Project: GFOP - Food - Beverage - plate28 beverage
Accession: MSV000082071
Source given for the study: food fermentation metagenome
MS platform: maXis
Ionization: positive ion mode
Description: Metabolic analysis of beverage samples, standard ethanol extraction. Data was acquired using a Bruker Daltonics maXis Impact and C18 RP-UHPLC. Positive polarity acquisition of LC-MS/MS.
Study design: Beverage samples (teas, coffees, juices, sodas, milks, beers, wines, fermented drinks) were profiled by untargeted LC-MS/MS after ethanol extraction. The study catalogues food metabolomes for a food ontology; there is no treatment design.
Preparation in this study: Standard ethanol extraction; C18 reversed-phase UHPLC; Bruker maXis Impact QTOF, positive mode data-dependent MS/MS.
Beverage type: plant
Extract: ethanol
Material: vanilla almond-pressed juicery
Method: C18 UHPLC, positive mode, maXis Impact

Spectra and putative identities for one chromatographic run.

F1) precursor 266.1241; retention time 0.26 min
86.0612 16.2 <C4H8NO+>
87.0450 21.5
97.0295 16.3 <C5H5O2+>
98.0610 51.8 <C5H8NO+>
116.0711 20.2 <C5H10NO2+>
128.0711 37.4 <C6H10NO2+>
144.0652 9.9 <C6H10NO3+>
164.0717 11.0 <C9H10NO2+>
182.0820 22.6 <C9H12NO3+ (loss of CH8O4)>
194.0821 22.6 <C10H12NO3+ (loss of H8O4)>
212.0923 16.4 <C10H14NO4+ (loss of 3 H2O)>
230.1027 52.2 <C10H16NO5+ (loss of 2 H2O)>
248.1136 100.0 <C10H18NO6+ (loss of H2O)>
249.1164 8.7
Result: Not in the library, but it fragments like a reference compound (CC(NC(C=O)C(O)C(O)C(O)CO)C(O)O) offset by +12.0000 = +C. Likely C10H19NO7, observed as [M+H]+. The scaffold is a hypothesis.

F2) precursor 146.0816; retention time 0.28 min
67.0425 4.3
80.0503 8.0 <C5H6N+ (loss of CH6O3)>
82.0662 100.0 <C5H8N+ (loss of CH2O2 + H2O)>
83.0691 5.9
84.0447 6.9 <C4H6NO+ (loss of C2H6O2)>
100.0766 61.7 <C5H10NO+ (loss of CH2O2)>
101.0790 6.8
128.0701 9.7 <C6H10NO2+ (loss of H2O)>
146.0805 10.1 <C6H12NO3+ precursor>
Result: Composition C6H12NO3+; not identified further. Class: Carboxylic acids and derivatives.

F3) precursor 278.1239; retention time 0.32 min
100.0760 11.7 <C5H10NO+>
128.0708 52.1 <C6H10NO2+>
130.0867 12.7 <C6H12NO2+>
154.0864 16.9 <C8H12NO2+>
161.0683 15.9
196.0967 15.7 <C10H14NO3+ (loss of CH6O4)>
198.1131 37.5 <C10H16NO3+ (loss of CH4O4)>
214.1078 67.8 <C10H16NO4+ (loss of CH2O2 + H2O)>
216.1234 100.0 <C10H18NO4+ (loss of CH2O3)>
232.1186 35.2 <C10H18NO5+ (loss of CH2O2)>
242.1027 62.5 <C11H16NO5+ (loss of 2 H2O)>
244.1186 33.4
260.1136 47.8 <C11H18NO6+ (loss of H2O)>
262.1281 26.0
Result: C11H20NO7+; most likely C11H19NO7 as [M+H]+. No structure assigned. Class: Carboxylic acids and derivatives.
Chance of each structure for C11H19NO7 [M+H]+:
  0.25 O=C(CN1CCCC1C(=O)O)C(O)C(O)C(O)CO
  0.12 O=C(O)C1CCCN1CC1(O)OCC(O)C(O)C1O
  0.07 N-(1-Deoxy-1-fructosyl)proline, O=C(O)C1CCCN1CC1(O)OC(CO)C(O)C1O
  0.05 O=C(O)C1CCCN1C1C(O)OC(CO)C(O)C1O
  0.51 none of these

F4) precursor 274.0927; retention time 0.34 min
84.0451 27.9 <C4H6NO+>
97.0292 79.1 <C5H5O2+>
109.0295 24.5 <C6H5O2+>
114.0555 34.8 <C5H8NO2+>
126.0562 12.9 <C6H8NO2+>
127.0389 9.8 <C6H7O3+>
130.0502 100.0 <C5H8NO3+>
142.0501 26.6 <C6H8NO3+>
146.0815 22.3 <C6H12NO3+>
154.0502 41.2 <C7H8NO3+>
164.0713 54.2 <C9H10NO2+>
192.0660 62.7 <C10H10NO3+ (loss of CH6O4)>
230.1393 24.0
238.0717 30.1 <C11H12NO5+ (loss of 2 H2O)>
Result: C11H16NO7+; most likely C11H15NO7 as [M+H]+. No structure assigned. Class: Carboxylic acids and derivatives.
Chance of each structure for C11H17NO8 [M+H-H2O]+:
  0.08 O=C(O)C1CCC(=O)N1CC1(O)OCC(O)C(O)C1O
  0.07 N-Fructosyl pyroglutamate, O=C(O)C1CCC(=O)N1CC1(O)OC(CO)C(O)C1O
  0.85 none of these

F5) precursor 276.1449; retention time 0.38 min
84.0468 13.9
86.0980 17.4
97.0291 21.4 <C5H5O2+>
98.0973 12.6 <C6H12N+>
128.0712 11.5 <C6H10NO2+>
128.1067 18.9 <C7H14NO+>
130.0519 17.2
132.1022 18.0 <C6H14NO2+>
154.0498 13.8
161.0698 22.7
192.0666 11.6 <C10H10NO3+ (loss of C2H12O3)>
212.1292 43.3 <C11H18NO3+ (loss of CH2O2 + H2O)>
230.1388 100.0 <C11H20NO4+ (loss of CH2O2)>
258.1349 26.0 <C12H20NO5+ (loss of H2O)>
Result: Composition C12H22NO6+; not identified further. Class: Carboxylic acids and derivatives.

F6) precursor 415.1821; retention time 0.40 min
73.0663 7.8
85.0293 67.2 <C4H5O2+>
86.0324 3.5
91.0412 5.5
97.0296 23.2 <C5H5O2+>
99.0440 9.6 <C5H7O2+>
109.0286 16.1 <C6H5O2+>
115.0394 7.9 <C5H7O3+>
127.0389 62.6 <C6H7O3+>
128.0431 4.0
145.0499 100.0 <C6H9O4+>
146.0537 5.3
163.0608 28.0 <C6H11O5+>
253.1306 5.4
Result: C16H31O12+; most likely C16H30O12 as [M+H]+. No structure assigned.

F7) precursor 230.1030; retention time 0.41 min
70.0669 11.2
86.0614 4.1
96.0819 8.1 <C6H10N+>
97.0290 17.6 <C5H5O2+>
98.0601 16.6 <C5H8NO+>
112.0767 5.2 <C6H10NO+>
114.0564 10.5 <C5H8NO2+>
114.0920 4.5 <C6H12NO+>
124.0763 4.2 <C7H10NO+>
138.0919 3.8
142.0866 100.0 <C7H12NO2+ (loss of C3H4O3)>
143.0888 12.7
148.0772 3.8
194.0815 10.0 <C10H12NO3+ (loss of 2 H2O)>
Result: Composition C10H16NO5+; not identified further.

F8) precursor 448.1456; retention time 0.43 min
85.0294 4.6 <C4H5O2+>
97.0289 3.3
99.0450 2.9
106.0298 27.3 <C6H4NO+>
109.0292 6.5 <C6H5O2+>
124.0400 79.1 <C6H6NO2+>
125.0433 6.3
127.0394 18.9 <C6H7O3+>
145.0509 5.2 <C6H9O4+>
250.0715 21.2 <C12H12NO5+>
268.0819 33.3 <C12H14NO6+>
269.0875 3.8
286.0929 100.0 <C12H16NO7+>
287.0959 12.0
Result: C18H26NO12+; most likely C18H25NO12 as [M+H]+. No structure assigned.
Chance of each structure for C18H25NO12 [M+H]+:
  0.16 O=C(OCC1OC(OC2(CO)OC(CO)C(O)C2O)C(O)C(O)C1O)c1cccnc1 (in silico)
  0.05 O=C(OCC1OC(OC2OC(CO)C(O)C(O)C2O)C(O)C(O)C1O)c1cccnc1 (in silico)
  0.79 none of these

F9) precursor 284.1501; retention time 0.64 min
103.0560 2.9
105.0706 100.0 <C8H9+>
106.0743 6.7
134.0967 23.7 <C9H12N+>
135.1002 2.6
164.1073 2.7
206.1194 3.0
248.1270 11.6
266.1393 57.0 <C14H20NO4+ (loss of H2O)>
267.1419 7.9
Result: C14H22NO5+; most likely C14H21NO5 as [M+H]+. No structure assigned.
Chance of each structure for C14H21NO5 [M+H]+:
  0.14 3,4,5,6-tetrahydroxy-2-(2-phenylethylamino)hexanal, O=CC(NCCc1ccccc1)C(O)C(O)C(O)CO
  0.05 OCC1OC(O)(CNCCc2ccccc2)C(O)C1O (in silico)
  0.05 OC1COC(O)(CNCCc2ccccc2)C(O)C1O (in silico)
  0.03 OCC1(O)OC(CNCCc2ccccc2)C(O)C1O
  0.73 none of these

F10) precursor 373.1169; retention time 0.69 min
155.0275 4.0
159.0671 13.9
162.0749 2.9
191.0387 3.5
192.0454 3.0
194.0379 100.0 <C10H9ClNO+>
195.0399 8.6
196.0354 27.7
200.0456 3.0
206.0364 3.0
216.1306 3.1
338.0770 5.0
355.1078 9.4 <C16H20ClN2O5+ (loss of H2O)>
357.0985 3.3
Result: C16H22ClN2O6+; most likely C16H21ClN2O6 as [M+H]+. No structure assigned. Class: Indoles and derivatives.
Chance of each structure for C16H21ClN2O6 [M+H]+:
  0.14 O=C(CNCCc1c[nH]c2cc(Cl)c(O)cc12)C(O)C(O)C(O)CO (in silico)
  0.86 none of these

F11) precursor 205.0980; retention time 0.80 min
115.0550 22.7 <C9H7+ (loss of C2H6N2O2)>
117.0588 15.5
118.0656 99.3 <C8H8N+ from *c1c[nH]c2ccccc12>
119.0693 8.3
130.0658 22.5 <C9H8N+ indolylmethyl (quinolinium)>
132.0815 35.8 <C9H10N+ from *Cc1c[nH]c2ccccc12>
142.0656 27.3 <C10H8N+ (loss of CH5NO2)>
143.0732 53.3 <C10H9N+•>
144.0810 46.2 <C10H10N+ (loss of CH3NO2)>
146.0604 100.0 <C9H8NO+ (loss of C2H5NO)>
147.0637 8.5
159.0919 18.7 <C10H11N2+ tryptophan immonium>
170.0608 22.4 <C11H8NO+ (loss of H2O + NH3)>
188.0711 14.4 <C11H10NO2+ (loss of NH3)>
Result: Level 2: Tryptophan | C11H12N2O2 | [M+H]+ | NC(Cc1c[nH]c2ccccc12)C(=O)O. Compound class: Organoheterocyclic compounds > Indoles and derivatives.

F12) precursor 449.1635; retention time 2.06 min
177.0550 4.5 <C10H9O3+>
275.0742 8.1 <C9H16NaO8+>
279.0496 4.4
317.0875 33.3
317.1219 7.0 <C12H22NaO8+>
335.0959 41.1 <C11H20NaO10+>
336.0990 11.3
449.1638 100.0 <C17H30NaO12+ precursor>
Result: C17H30NaO12+; most likely C17H30O12 as [M+Na]+. No structure assigned.
